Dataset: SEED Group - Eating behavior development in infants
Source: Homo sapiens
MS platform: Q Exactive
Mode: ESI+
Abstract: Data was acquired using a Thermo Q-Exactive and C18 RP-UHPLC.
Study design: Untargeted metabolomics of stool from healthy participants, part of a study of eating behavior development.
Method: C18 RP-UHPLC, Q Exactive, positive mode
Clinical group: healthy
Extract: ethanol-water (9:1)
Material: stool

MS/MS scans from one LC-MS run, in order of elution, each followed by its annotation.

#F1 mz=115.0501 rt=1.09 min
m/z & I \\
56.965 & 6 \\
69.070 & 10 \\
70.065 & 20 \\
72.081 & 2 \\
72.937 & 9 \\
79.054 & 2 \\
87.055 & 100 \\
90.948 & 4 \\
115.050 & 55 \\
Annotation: C4H7N2O2+; most likely C4H6N2O2 as [M+H]+. No structure assigned. (p = 0.99).
Assigned peaks: 87.055 = C3H7N2O+; 115.050 = precursor
Possible structures for C4H6N2O2 [M+H]+ (probability): 2,5-Diketopiperazine, OC1=NCC(O)=NC1: 0.19; 5-hydroxy-3-methyl-1H-imidazol-2-one, Cn1cc(O)[nH]c1=O: 0.06; other: 0.75

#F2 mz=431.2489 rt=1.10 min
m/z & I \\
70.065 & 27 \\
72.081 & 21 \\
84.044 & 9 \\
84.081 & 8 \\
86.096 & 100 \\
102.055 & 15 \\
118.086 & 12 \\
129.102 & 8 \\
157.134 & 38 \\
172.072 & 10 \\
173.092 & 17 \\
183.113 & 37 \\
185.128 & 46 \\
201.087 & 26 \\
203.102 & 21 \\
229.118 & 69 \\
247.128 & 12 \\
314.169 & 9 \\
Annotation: C19H35N4O7+; most likely C19H34N4O7 as [M+H]+. No structure assigned. (p = 0.97).
Assigned peaks: 70.065 = C4H8N+; 72.081 = C4H10N+; 84.044 = C4H6NO+; 84.081 = C5H10N+; 86.096 = C5H12N+; 102.055 = C4H8NO2+; 118.086 = C5H12NO2+; 129.102 = C6H13N2O+; 157.134 = C8H17N2O+; 172.072 = C6H10N3O3+; 173.092 = C7H13N2O3+; 183.113 = C9H15N2O2+; 185.128 = C9H17N2O2+; 201.087 = C8H13N2O4+; 203.102 = C8H15N2O4+; 229.118 = C10H17N2O4+; 247.128 = C10H19N2O5+; 314.169 = C14H24N3O5+

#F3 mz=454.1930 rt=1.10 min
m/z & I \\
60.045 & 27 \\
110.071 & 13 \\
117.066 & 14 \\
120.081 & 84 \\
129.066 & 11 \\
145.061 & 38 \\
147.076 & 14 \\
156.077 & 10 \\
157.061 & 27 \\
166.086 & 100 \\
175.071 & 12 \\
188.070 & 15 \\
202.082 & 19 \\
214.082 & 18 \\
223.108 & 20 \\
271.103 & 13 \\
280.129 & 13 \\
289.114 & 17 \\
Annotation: C19H28N5O8+; most likely C19H27N5O8 as [M+H]+. No structure assigned. Class: Polypeptides. (p = 0.99).
Assigned peaks: 60.045 = C2H6NO+; 110.071 = C5H8N3+; 117.066 = C4H9N2O2+; 120.081 = C8H10N+; 129.066 = C5H9N2O2+; 145.061 = C5H9N2O3+; 147.076 = C5H11N2O3+; 156.077 = C6H10N3O2+; 157.061 = C6H9N2O3+; 166.086 = C9H12NO2+; 175.071 = C6H11N2O4+; 188.070 = C11H10NO2+; 202.082 = C7H12N3O4+; 214.082 = C8H12N3O4+; 223.108 = C11H15N2O3+; 271.103 = C10H15N4O5+; 280.129 = C13H18N3O4+; 289.114 = C10H17N4O6+

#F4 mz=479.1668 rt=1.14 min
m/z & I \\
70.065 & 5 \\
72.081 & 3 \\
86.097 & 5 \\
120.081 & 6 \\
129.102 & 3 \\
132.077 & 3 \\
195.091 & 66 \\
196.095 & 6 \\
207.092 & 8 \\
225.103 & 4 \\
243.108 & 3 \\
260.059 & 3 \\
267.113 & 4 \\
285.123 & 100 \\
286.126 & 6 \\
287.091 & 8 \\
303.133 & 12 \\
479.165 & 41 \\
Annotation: C22H27N2O10+; most likely C22H26N2O10 as [M+H]+. No structure assigned. (p = 0.92).
Assigned peaks: 70.065 = C4H8N+; 86.097 = C5H12N+; 120.081 = C8H10N+; 195.091 = C13H11N2+; 207.092 = C14H11N2+; 225.103 = C14H13N2O+; 267.113 = C16H15N2O2+; 285.123 = C16H17N2O3+; 287.091 = C16H15O5+; 303.133 = C16H19N2O4+; 479.165 = precursor
Possible structures for C22H26N2O10 [M+H]+ (probability): O=C(O)C1OC(OC(CC(O)C(O)CO)c2nccc3c2[nH]c2ccccc23)C(O)C(O)C1O (in silico): 0.14; O=C(O)C1OC(OC(CC(O)c2nccc3c2[nH]c2ccccc23)C(O)CO)C(O)C(O)C1O (in silico): 0.06; other: 0.80

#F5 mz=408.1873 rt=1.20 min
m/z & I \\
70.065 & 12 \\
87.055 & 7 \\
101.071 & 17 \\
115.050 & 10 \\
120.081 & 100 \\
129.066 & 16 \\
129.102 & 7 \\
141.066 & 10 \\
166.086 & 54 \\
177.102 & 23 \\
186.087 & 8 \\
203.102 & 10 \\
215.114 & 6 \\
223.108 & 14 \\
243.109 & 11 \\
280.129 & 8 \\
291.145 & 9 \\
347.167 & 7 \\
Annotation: C18H26N5O6+; most likely C18H25N5O6 as [M+H]+. No structure assigned. Class: Polypeptides. (p = 0.95).
Assigned peaks: 70.065 = C4H8N+; 87.055 = C3H7N2O+; 101.071 = C4H9N2O+; 115.050 = C4H7N2O2+; 120.081 = C8H10N+; 129.066 = C5H9N2O2+; 129.102 = C6H13N2O+; 141.066 = C6H9N2O2+; 166.086 = C9H12NO2+; 177.102 = C10H13N2O+; 186.087 = C7H12N3O3+; 203.102 = C8H15N2O4+; 215.114 = C8H15N4O3+; 223.108 = C11H15N2O3+; 243.109 = C9H15N4O4+; 280.129 = C13H18N3O4+; 291.145 = C14H19N4O3+

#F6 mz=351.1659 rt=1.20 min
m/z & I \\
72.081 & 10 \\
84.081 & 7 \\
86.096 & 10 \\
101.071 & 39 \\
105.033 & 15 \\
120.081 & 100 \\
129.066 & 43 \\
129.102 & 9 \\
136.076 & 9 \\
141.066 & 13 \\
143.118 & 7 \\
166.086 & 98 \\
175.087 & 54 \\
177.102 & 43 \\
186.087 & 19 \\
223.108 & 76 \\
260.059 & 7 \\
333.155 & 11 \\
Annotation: C16H23N4O5+; most likely C16H22N4O5 as [M+H]+. No structure assigned. Class: Polypeptides. (p = 0.97).
Assigned peaks: 72.081 = C4H10N+; 84.081 = C5H10N+; 86.096 = C5H12N+; 101.071 = C4H9N2O+; 105.033 = C7H5O+; 120.081 = C8H10N+; 129.066 = C5H9N2O2+; 129.102 = C6H13N2O+; 136.076 = C8H10NO+; 141.066 = C6H9N2O2+; 143.118 = C7H15N2O+; 166.086 = C9H12NO2+; 175.087 = C10H11N2O+; 177.102 = C10H13N2O+; 186.087 = C7H12N3O3+; 223.108 = C11H15N2O3+; 333.155 = C16H21N4O4+
Possible structures for C16H22N4O5 [M+H]+ (probability): CC(N)C(=O)NCC(=O)NCC(=O)NC(Cc1ccccc1)C(=O)O (in silico): 0.20; other: 0.80

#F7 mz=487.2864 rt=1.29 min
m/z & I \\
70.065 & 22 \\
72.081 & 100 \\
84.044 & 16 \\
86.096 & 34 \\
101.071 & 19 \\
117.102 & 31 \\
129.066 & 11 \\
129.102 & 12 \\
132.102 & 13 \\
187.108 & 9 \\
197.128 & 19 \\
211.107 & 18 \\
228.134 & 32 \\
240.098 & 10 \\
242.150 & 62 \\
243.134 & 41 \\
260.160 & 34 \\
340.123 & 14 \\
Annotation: C21H39N6O7+; most likely C21H38N6O7 as [M+H]+. No structure assigned. Class: Polypeptides. (p = 0.99).
Assigned peaks: 70.065 = C4H8N+; 72.081 = C4H10N+; 84.044 = C4H6NO+; 86.096 = C5H12N+; 101.071 = C4H9N2O+; 117.102 = C5H13N2O+; 129.066 = C5H9N2O2+; 129.102 = C6H13N2O+; 132.102 = C6H14NO2+; 187.108 = C8H15N2O3+; 197.128 = C10H17N2O2+; 211.107 = C10H15N2O3+; 228.134 = C10H18N3O3+; 240.098 = C10H14N3O4+; 242.150 = C11H20N3O3+; 243.134 = C11H19N2O4+; 260.160 = C11H22N3O4+
Possible structures for C21H38N6O7 [M+H]+ (probability): CC(C)CC(NC(=O)C(CCC(N)=O)NC(=O)C(CCC(N)=O)NC(=O)C(N)C(C)C)C(=O)O (in silico): 0.08; CCC(C)C(NC(=O)C(CCC(N)=O)NC(=O)C(CCC(N)=O)NC(=O)C(N)C(C)C)C(=O)O (in silico): 0.03; other: 0.89

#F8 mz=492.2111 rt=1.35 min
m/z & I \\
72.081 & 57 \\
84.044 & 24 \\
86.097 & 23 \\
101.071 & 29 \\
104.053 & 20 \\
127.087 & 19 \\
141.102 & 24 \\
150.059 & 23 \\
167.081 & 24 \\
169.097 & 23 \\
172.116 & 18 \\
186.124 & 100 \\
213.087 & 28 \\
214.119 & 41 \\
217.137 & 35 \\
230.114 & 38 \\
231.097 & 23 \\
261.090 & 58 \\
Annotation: C19H34N5O8S+; most likely C19H33N5O8S as [M+H]+. No structure assigned. Class: Polypeptides. (p = 0.97).
Assigned peaks: 72.081 = C4H10N+; 84.044 = C4H6NO+; 86.097 = C5H12N+; 101.071 = C4H9N2O+; 104.053 = C4H10NS+; 127.087 = C6H11N2O+; 141.102 = C7H13N2O+; 150.059 = C5H12NO2S+; 167.081 = C8H11N2O2+; 169.097 = C8H13N2O2+; 172.116 = C9H18NS+; 186.124 = C8H16N3O2+; 213.087 = C9H13N2O4+; 214.119 = C9H16N3O3+; 217.137 = C10H21N2OS+; 230.114 = C9H16N3O4+; 231.097 = C9H15N2O5+
Possible structures for C19H33N5O8S [M+H]+ (probability): CSCCC(NC(=O)C(CCC(=O)O)NC(=O)C(NC(=O)C(N)CC(N)=O)C(C)C)C(=O)O (in silico): 0.18; other: 0.82

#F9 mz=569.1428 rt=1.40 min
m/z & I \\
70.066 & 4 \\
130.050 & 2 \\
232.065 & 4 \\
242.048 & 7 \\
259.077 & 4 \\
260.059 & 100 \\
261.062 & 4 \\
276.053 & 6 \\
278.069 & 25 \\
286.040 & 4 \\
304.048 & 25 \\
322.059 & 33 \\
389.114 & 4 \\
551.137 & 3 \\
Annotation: Unknown.

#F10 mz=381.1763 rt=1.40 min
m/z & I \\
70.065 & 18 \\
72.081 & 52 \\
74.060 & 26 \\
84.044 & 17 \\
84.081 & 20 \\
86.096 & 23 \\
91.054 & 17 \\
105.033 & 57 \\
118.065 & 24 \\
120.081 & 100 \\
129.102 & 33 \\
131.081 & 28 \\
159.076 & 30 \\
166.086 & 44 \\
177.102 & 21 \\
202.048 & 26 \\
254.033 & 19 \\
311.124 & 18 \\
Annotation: C17H25N4O6+; most likely C17H24N4O6 as [M+H]+. No structure assigned. Class: Polypeptides. (p = 0.92).
Assigned peaks: 70.065 = C4H8N+; 72.081 = C4H10N+; 74.060 = C3H8NO+; 84.044 = C4H6NO+; 84.081 = C5H10N+; 86.096 = C5H12N+; 91.054 = C7H7+; 105.033 = C7H5O+; 118.065 = C8H8N+; 120.081 = C8H10N+; 129.102 = C6H13N2O+; 131.081 = C5H11N2O2+; 159.076 = C6H11N2O3+; 166.086 = C9H12NO2+; 177.102 = C10H13N2O+; 311.124 = C14H19N2O6+

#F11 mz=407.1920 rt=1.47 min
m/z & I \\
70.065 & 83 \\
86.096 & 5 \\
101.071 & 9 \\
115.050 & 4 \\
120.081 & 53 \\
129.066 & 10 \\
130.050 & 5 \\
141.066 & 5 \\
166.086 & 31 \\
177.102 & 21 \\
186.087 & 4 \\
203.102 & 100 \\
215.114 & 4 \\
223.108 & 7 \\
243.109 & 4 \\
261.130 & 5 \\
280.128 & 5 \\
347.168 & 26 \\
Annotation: C19H27N4O6+; most likely C19H26N4O6 as [M+H]+. No structure assigned. Class: Polypeptides. (p = 0.94).
Assigned peaks: 70.065 = C4H8N+; 86.096 = C5H12N+; 101.071 = C4H9N2O+; 115.050 = C4H7N2O2+; 120.081 = C8H10N+; 129.066 = C5H9N2O2+; 130.050 = C5H8NO3+; 141.066 = C6H9N2O2+; 166.086 = C9H12NO2+; 177.102 = C10H13N2O+; 203.102 = C8H15N2O4+; 215.114 = C8H15N4O3+; 223.108 = C11H15N2O3+; 243.109 = C9H15N4O4+; 280.128 = C13H18N3O4+
Possible structures for C19H26N4O6 [M+H]+ (probability): NCC(=O)NC(Cc1ccccc1)C(=O)N1CCCC1C(=O)NC(CO)C(=O)O (in silico): 0.22; other: 0.78

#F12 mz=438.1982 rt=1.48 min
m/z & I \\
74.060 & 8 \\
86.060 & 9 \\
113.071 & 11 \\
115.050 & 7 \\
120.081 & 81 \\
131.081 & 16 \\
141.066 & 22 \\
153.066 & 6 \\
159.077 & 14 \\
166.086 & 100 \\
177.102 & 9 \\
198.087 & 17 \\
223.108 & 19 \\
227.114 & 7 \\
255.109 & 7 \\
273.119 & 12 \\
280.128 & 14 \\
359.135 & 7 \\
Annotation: C19H28N5O7+; most likely C19H27N5O7 as [M+H]+. No structure assigned. Class: Polypeptides. (p = 0.99).
Assigned peaks: 74.060 = C3H8NO+; 86.060 = C4H8NO+; 113.071 = C5H9N2O+; 115.050 = C4H7N2O2+; 120.081 = C8H10N+; 131.081 = C5H11N2O2+; 141.066 = C6H9N2O2+; 153.066 = C7H9N2O2+; 159.077 = C6H11N2O3+; 166.086 = C9H12NO2+; 177.102 = C10H13N2O+; 198.087 = C8H12N3O3+; 223.108 = C11H15N2O3+; 227.114 = C9H15N4O3+; 255.109 = C10H15N4O4+; 273.119 = C10H17N4O5+; 280.128 = C13H18N3O4+; 359.135 = C17H19N4O5+
Possible structures for C19H27N5O7 [M+H]+ (probability): CC(O)C(NC(=O)CN)C(=O)NCC(=O)NCC(=O)NC(Cc1ccccc1)C(=O)O (in silico): 0.15; other: 0.85

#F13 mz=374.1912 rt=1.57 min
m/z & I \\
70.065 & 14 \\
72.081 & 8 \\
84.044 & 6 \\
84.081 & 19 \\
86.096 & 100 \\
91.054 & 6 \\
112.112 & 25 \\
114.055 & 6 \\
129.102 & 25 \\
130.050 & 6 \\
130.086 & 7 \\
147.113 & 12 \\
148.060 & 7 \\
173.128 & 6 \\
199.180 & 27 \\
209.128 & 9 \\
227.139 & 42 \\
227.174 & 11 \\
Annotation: C16H28N3O7+; most likely C16H27N3O7 as [M+H]+. No structure assigned. (p = 0.97).
Assigned peaks: 70.065 = C4H8N+; 72.081 = C4H10N+; 84.044 = C4H6NO+; 84.081 = C5H10N+; 86.096 = C5H12N+; 91.054 = C7H7+; 112.112 = C7H14N+; 114.055 = C5H8NO2+; 129.102 = C6H13N2O+; 130.050 = C5H8NO3+; 130.086 = C6H12NO2+; 147.113 = C6H15N2O2+; 148.060 = C5H10NO4+; 173.128 = C8H17N2O2+; 199.180 = C11H23N2O+; 209.128 = C11H17N2O2+; 227.139 = C11H19N2O3+

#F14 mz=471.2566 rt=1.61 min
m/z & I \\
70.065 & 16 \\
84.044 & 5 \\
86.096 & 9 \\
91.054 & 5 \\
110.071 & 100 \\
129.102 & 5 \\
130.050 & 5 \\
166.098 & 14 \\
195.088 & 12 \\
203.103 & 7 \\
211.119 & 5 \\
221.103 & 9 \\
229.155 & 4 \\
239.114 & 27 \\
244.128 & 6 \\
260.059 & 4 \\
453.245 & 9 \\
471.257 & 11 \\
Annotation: C20H35N6O7+; most likely C20H34N6O7 as [M+H]+. No structure assigned. Class: Polypeptides. (p = 0.97).
Assigned peaks: 70.065 = C4H8N+; 84.044 = C4H6NO+; 86.096 = C5H12N+; 91.054 = C7H7+; 110.071 = C5H8N3+; 129.102 = C6H13N2O+; 130.050 = C5H8NO3+; 166.098 = C8H12N3O+; 195.088 = C8H11N4O2+; 203.103 = C8H15N2O4+; 211.119 = C9H15N4O2+; 221.103 = C10H13N4O2+; 229.155 = C11H21N2O3+; 239.114 = C10H15N4O3+; 453.245 = C20H33N6O6+; 471.257 = precursor

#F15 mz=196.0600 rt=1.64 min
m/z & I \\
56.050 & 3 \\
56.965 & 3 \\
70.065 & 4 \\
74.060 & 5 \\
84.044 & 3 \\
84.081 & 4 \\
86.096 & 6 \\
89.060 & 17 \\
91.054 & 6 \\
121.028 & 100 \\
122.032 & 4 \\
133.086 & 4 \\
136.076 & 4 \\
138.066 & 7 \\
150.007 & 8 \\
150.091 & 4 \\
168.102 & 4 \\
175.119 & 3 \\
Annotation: The ion is C9H10NO4+. (p = 1.00).
Assigned peaks: 91.054 = C7H7+; 121.028 = C7H5O2+

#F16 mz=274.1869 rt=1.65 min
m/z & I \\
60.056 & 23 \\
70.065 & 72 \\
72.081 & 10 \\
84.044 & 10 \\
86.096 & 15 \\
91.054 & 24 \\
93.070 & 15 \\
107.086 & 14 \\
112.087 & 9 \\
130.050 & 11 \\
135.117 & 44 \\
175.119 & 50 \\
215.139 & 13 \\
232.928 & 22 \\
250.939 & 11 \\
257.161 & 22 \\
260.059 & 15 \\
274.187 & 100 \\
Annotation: C11H24N5O3+; most likely C11H23N5O3 as [M+H]+. No structure assigned. Class: Carboxylic acids and derivatives. (p = 0.98).
Assigned peaks: 70.065 = C4H8N+; 72.081 = C4H10N+; 84.044 = C4H6NO+; 86.096 = C5H12N+; 91.054 = C7H7+; 93.070 = C7H9+; 107.086 = C8H11+; 112.087 = C5H10N3+; 130.050 = C5H8NO3+; 175.119 = C6H15N4O2+; 215.139 = C10H19N2O3+; 257.161 = C11H21N4O3+; 274.187 = precursor
Possible structures for C11H23N5O3 [M+H]+ (probability): Arg-Val, CC(C)C(NC(=O)C(N)CCCNC(=N)N)C(=O)O: 0.15; other: 0.85

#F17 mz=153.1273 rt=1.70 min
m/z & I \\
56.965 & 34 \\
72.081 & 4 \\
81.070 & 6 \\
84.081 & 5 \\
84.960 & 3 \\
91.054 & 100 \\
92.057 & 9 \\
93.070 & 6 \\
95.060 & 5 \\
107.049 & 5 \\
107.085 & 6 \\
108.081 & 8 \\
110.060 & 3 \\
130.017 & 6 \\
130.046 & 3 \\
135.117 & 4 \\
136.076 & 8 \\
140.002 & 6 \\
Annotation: The ion is C10H17O+. (p = 0.99).
Assigned peaks: 81.070 = C6H9+; 91.054 = C7H7+; 93.070 = C7H9+; 107.085 = C8H11+; 135.117 = C10H15+
Possible structures for C10H16O [M+H]+ (probability): Myrtenol, CC1(C)C2CC=C(CO)C1C2: 0.26; 2,4-Decadienal, CCCCCC=CC=CC=O: 0.09; 3-caren-10-ol, CC1(C)C2CC=C(CO)CC21: 0.05; other: 0.60

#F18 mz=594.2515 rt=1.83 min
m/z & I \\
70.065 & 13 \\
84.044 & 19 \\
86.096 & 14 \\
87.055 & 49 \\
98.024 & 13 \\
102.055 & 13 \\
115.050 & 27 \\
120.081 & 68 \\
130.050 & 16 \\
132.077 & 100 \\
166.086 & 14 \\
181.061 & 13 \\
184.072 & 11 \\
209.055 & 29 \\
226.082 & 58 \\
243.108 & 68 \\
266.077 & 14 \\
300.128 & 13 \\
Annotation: C25H36N7O10+; most likely C25H35N7O10 as [M+H]+. No structure assigned. Class: Polypeptides. (p = 0.98).
Assigned peaks: 70.065 = C4H8N+; 84.044 = C4H6NO+; 86.096 = C5H12N+; 87.055 = C3H7N2O+; 98.024 = C4H4NO2+; 102.055 = C4H8NO2+; 115.050 = C4H7N2O2+; 120.081 = C8H10N+; 130.050 = C5H8NO3+; 132.077 = C4H10N3O2+; 166.086 = C9H12NO2+; 181.061 = C8H9N2O3+; 184.072 = C7H10N3O3+; 209.055 = C9H9N2O4+; 226.082 = C9H12N3O4+; 266.077 = C11H12N3O5+; 300.128 = C10H22NO9+
Possible structures for C25H35N7O10 [M+H]+ (probability): NC(=O)CCC(NC(=O)C(N)CC(N)=O)C(=O)NCC(=O)NC(CCC(=O)O)C(=O)NC(Cc1ccccc1)C(=O)O (in silico): 0.18; other: 0.82

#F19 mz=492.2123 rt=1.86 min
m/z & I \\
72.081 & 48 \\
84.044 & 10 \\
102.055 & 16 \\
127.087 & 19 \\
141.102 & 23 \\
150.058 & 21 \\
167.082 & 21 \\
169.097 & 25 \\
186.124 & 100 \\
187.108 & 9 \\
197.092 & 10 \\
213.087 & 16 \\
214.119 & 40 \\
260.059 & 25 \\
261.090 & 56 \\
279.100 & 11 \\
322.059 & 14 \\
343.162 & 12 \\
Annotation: C19H34N5O8S+; most likely C19H33N5O8S as [M+H]+. No structure assigned. Class: Polypeptides. (p = 0.98).
Assigned peaks: 72.081 = C4H10N+; 84.044 = C4H6NO+; 102.055 = C4H8NO2+; 127.087 = C6H11N2O+; 141.102 = C7H13N2O+; 150.058 = C5H12NO2S+; 167.082 = C8H11N2O2+; 169.097 = C8H13N2O2+; 186.124 = C8H16N3O2+; 187.108 = C8H15N2O3+; 197.092 = C9H13N2O3+; 213.087 = C9H13N2O4+; 214.119 = C9H16N3O3+; 322.059 = C11H16NO8S+; 343.162 = C14H23N4O6+
Possible structures for C19H33N5O8S [M+H]+ (probability): CSCCC(NC(=O)C(CCC(=O)O)NC(=O)C(NC(=O)C(N)CC(N)=O)C(C)C)C(=O)O (in silico): 0.18; other: 0.82

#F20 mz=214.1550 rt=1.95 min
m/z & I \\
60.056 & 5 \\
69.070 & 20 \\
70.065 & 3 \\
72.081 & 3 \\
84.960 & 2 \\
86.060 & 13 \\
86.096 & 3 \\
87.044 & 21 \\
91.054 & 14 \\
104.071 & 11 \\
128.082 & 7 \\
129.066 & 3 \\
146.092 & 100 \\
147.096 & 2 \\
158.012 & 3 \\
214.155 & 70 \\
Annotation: C10H20N3O2+; most likely C10H19N3O2 as [M+H]+. No structure assigned. (p = 0.97).
Assigned peaks: 69.070 = C5H9+; 86.060 = C4H8NO+; 87.044 = C4H7O2+; 91.054 = C7H7+; 104.071 = C4H10NO2+; 128.082 = C5H10N3O+; 146.092 = C5H12N3O2+; 214.155 = precursor
Possible structures for C10H19N3O2 [M+H]+ (probability): CC(C)=CCNC(N)=NCCCC(=O)O: 0.21; N-(3-carboxypropyl)-N-(3-methyl-2-butenyl) guanidine, CC(C)=CCN(CCCC(=O)O)C(=N)N: 0.10; CC(C)=CCOC(=O)CCCN=C(N)N (in silico): 0.06; other: 0.63

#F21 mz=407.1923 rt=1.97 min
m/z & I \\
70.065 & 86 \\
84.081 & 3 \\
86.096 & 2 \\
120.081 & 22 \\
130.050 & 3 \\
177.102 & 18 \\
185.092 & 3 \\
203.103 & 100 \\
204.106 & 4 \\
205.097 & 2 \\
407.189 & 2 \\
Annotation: C19H27N4O6+; most likely C19H26N4O6 as [M+H]+. No structure assigned. Class: Polypeptides. (p = 1.00).
Assigned peaks: 70.065 = C4H8N+; 120.081 = C8H10N+; 177.102 = C10H13N2O+; 203.103 = C8H15N2O4+; 407.189 = precursor
Possible structures for C19H26N4O6 [M+H]+ (probability): NCC(=O)NC(Cc1ccccc1)C(=O)N1CCCC1C(=O)NC(CO)C(=O)O (in silico): 0.22; other: 0.78

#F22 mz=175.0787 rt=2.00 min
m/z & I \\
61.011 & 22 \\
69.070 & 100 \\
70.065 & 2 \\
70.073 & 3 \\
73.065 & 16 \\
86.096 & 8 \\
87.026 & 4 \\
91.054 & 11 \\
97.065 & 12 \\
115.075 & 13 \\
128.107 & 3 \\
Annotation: The ion is C8H15O2S+. (p = 0.94).
Assigned peaks: 61.011 = C2H5S+; 69.070 = C5H9+; 73.065 = C4H9O+; 87.026 = C4H7S+; 91.054 = C7H7+; 97.065 = C6H9O+; 115.075 = C6H11O2+

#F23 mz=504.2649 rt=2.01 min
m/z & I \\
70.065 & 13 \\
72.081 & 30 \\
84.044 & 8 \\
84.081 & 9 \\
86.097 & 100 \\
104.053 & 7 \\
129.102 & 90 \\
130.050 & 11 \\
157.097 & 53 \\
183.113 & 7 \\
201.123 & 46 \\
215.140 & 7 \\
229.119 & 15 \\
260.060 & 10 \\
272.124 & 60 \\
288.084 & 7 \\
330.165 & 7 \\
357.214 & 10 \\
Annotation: C21H38N5O9+; most likely C21H37N5O9 as [M+H]+. No structure assigned. (p = 0.97).
Assigned peaks: 70.065 = C4H8N+; 72.081 = C4H10N+; 84.044 = C4H6NO+; 84.081 = C5H10N+; 86.097 = C5H12N+; 129.102 = C6H13N2O+; 130.050 = C5H8NO3+; 157.097 = C7H13N2O2+; 183.113 = C9H15N2O2+; 201.123 = C9H17N2O3+; 215.140 = C10H19N2O3+; 229.119 = C10H17N2O4+; 272.124 = C11H18N3O5+; 330.165 = C14H24N3O6+; 357.214 = C16H29N4O5+
Possible structures for C21H37N5O9 [M+H]+ (probability): CC(C)CC(NC(=O)C(CC(=O)O)NC(=O)CNC(=O)C(N)C(C)C)C(=O)NC(C(=O)O)C(C)O (in silico): 0.11; other: 0.89

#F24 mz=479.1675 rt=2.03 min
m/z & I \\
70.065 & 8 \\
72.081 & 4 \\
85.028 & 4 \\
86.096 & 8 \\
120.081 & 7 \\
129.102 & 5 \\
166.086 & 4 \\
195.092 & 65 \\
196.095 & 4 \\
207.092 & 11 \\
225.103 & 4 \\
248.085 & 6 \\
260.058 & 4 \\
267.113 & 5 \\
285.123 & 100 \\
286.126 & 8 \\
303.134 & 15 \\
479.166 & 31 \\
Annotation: C22H27N2O10+; most likely C22H26N2O10 as [M+H]+. No structure assigned. (p = 0.90).
Assigned peaks: 70.065 = C4H8N+; 85.028 = C4H5O2+; 86.096 = C5H12N+; 120.081 = C8H10N+; 129.102 = C6H13N2O+; 166.086 = C9H12NO2+; 195.092 = C13H11N2+; 207.092 = C14H11N2+; 225.103 = C14H13N2O+; 267.113 = C16H15N2O2+; 285.123 = C16H17N2O3+; 303.134 = C16H19N2O4+; 479.166 = precursor
Possible structures for C22H26N2O10 [M+H]+ (probability): O=C(O)C1OC(OC(CC(O)C(O)CO)c2nccc3c2[nH]c2ccccc23)C(O)C(O)C1O (in silico): 0.14; O=C(O)C1OC(OC(CC(O)c2nccc3c2[nH]c2ccccc23)C(O)CO)C(O)C(O)C1O (in silico): 0.06; other: 0.80

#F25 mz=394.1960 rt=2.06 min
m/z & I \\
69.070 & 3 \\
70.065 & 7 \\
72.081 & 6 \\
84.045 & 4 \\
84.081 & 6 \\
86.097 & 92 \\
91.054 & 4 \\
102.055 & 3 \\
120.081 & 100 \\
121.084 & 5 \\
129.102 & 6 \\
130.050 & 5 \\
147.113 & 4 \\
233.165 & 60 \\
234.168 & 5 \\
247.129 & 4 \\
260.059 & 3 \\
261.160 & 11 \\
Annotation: C19H28N3O6+; most likely C19H27N3O6 as [M+H]+. No structure assigned. Class: Carboxylic acids and derivatives. (p = 0.97).
Assigned peaks: 70.065 = C4H8N+; 72.081 = C4H10N+; 84.045 = C4H6NO+; 84.081 = C5H10N+; 86.097 = C5H12N+; 91.054 = C7H7+; 120.081 = C8H10N+; 129.102 = C6H13N2O+; 130.050 = C5H8NO3+; 147.113 = C6H15N2O2+; 233.165 = C14H21N2O+; 261.160 = C15H21N2O2+
Possible structures for C19H27N3O6 [M+H]+ (probability): Ile-Phe-Asp, CCC(C)C(N)C(=O)NC(Cc1ccccc1)C(=O)NC(CC(=O)O)C(=O)O: 0.51; Leu-Phe-Asp, CC(C)CC(N)C(=O)NC(Cc1ccccc1)C(=O)NC(CC(=O)O)C(=O)O: 0.09; other: 0.40

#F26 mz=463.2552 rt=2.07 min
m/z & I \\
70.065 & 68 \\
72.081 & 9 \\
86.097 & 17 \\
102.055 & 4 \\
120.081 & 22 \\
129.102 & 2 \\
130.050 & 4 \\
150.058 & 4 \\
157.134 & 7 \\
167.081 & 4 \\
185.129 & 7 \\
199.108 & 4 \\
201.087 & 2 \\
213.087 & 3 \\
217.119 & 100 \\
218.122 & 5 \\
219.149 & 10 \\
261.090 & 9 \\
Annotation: C23H35N4O6+; most likely C23H34N4O6 as [M+H]+. No structure assigned. (p = 0.97).
Assigned peaks: 70.065 = C4H8N+; 72.081 = C4H10N+; 86.097 = C5H12N+; 120.081 = C8H10N+; 157.134 = C8H17N2O+; 185.129 = C9H17N2O2+; 217.119 = C9H17N2O4+; 219.149 = C13H19N2O+
Possible structures for C23H34N4O6 [M+H]+ (probability): CC(C)C(NC(=O)C(N)Cc1ccccc1)C(=O)N1CCCC1C(=O)NC(C(=O)O)C(C)O (in silico): 0.17; CC(C)C(N)C(=O)NC(Cc1ccccc1)C(=O)N1CCCC1C(=O)NC(C(=O)O)C(C)O (in silico): 0.04; other: 0.79

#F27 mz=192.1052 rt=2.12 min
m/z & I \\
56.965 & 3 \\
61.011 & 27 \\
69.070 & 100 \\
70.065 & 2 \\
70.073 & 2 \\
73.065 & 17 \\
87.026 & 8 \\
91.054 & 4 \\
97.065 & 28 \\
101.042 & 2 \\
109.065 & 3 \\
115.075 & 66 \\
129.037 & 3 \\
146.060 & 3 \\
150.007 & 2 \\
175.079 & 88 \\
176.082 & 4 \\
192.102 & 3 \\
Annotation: The ion is C8H18NO2S+. (p = 1.00).
Assigned peaks: 61.011 = C2H5S+; 69.070 = C5H9+; 73.065 = C4H9O+; 87.026 = C4H7S+; 91.054 = C7H7+; 97.065 = C6H9O+; 115.075 = C6H11O2+; 175.079 = C8H15O2S+

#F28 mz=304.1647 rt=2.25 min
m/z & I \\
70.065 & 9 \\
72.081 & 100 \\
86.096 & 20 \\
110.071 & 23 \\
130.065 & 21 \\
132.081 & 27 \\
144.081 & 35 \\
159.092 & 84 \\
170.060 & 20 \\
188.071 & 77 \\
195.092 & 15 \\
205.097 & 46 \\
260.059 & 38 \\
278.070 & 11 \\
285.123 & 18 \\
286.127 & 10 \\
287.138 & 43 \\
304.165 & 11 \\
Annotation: Formula C16H21N3O3, ion [M+H]+. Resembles Val-trp (CC(C)C(N)C(=O)NC(Cc1c[nH]c2ccccc12)C(=O)O) but not peak for peak; possibly an isomer. Belongs to Carboxylic acids and derivatives.
Assigned peaks: 70.065 = C4H8N+; 72.081 = C4H10N+; 86.096 = C5H12N+; 110.071 = C5H8N3+; 130.065 = C9H8N+; 132.081 = C9H10N+; 144.081 = C10H10N+; 159.092 = C10H11N2+; 170.060 = C11H8NO+; 188.071 = C11H10NO2+; 205.097 = C11H13N2O2+; 287.138 = C16H19N2O3+; 304.165 = precursor

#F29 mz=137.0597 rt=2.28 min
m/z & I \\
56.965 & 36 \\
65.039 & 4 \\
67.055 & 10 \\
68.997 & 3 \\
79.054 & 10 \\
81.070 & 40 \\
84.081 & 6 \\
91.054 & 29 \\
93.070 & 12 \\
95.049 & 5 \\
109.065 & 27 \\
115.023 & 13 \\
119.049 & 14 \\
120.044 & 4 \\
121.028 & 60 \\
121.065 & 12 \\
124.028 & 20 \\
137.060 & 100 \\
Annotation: The ion is C8H9O2+. May be an in-source fragment. (p = 1.00).
Assigned peaks: 65.039 = C5H5+; 67.055 = C5H7+; 68.997 = C3HO2+; 79.054 = C6H7+; 81.070 = C6H9+; 91.054 = C7H7+; 93.070 = C7H9+; 95.049 = C6H7O+; 109.065 = C7H9O+; 119.049 = C8H7O+; 121.028 = C7H5O2+; 137.060 = precursor
